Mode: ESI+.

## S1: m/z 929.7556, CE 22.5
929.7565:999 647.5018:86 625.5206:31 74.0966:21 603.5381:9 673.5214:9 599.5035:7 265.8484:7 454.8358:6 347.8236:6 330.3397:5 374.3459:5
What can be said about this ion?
Tentative composition C59H102NaO6+. Elutes at 849 s.
Peak formulas, by exact mass: 603.5381 C39H71O4+; 625.5206 C41H69O4+; 929.7565 precursor

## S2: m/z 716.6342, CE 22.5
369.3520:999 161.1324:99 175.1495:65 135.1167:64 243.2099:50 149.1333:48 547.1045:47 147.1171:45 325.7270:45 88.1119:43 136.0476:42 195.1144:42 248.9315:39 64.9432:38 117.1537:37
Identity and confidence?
[M+NH4]+ of CE 22:5, C49H78O2 (rule-based lipid annotation). Elutes at 849 s.
Peak formulas, by exact mass: 88.1119 C5H14N+; 135.1167 C10H15+; 147.1171 C11H15+; 149.1333 C11H17+; 161.1324 C12H17+; 243.2099 C18H27+; 369.3520 C27H45+

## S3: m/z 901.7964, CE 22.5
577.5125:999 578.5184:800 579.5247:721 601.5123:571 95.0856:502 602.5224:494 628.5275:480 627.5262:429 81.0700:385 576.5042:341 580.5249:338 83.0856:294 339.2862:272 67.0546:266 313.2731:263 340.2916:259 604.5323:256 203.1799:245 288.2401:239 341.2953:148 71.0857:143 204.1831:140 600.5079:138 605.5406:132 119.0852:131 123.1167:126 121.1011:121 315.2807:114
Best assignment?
Ion formula C56H105N2O6+; adduct and structure open. This ion alone may not settle the call. Elutes at 849 s.
Peak formulas, by exact mass: 67.0546 C5H7+; 71.0857 C5H11+; 81.0700 C6H9+; 83.0856 C6H11+; 95.0856 C7H11+; 119.0852 C9H11+; 121.1011 C9H13+; 123.1167 C9H15+; 203.1799 C15H23+; 313.2731 C19H37O3+; 315.2807 C21H35N2+; 341.2953 C23H37N2+; 577.5125 C32H69N2O6+; 601.5123 C34H69N2O6+; 604.5323 C38H70NO4+; 605.5406 C38H71NO4+•; 628.5275 C40H70NO4+

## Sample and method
Species: Homo sapiens
Mass spectrometer: Thermo Q Exactive Orbitrap
Strain: HepG2
Treatment: untreated control
Time: 24 h
Material: HepG2 cells
Method: Reversed phase; Acquity CSH C18 (100 x 2.1mm, 1.7um)
Data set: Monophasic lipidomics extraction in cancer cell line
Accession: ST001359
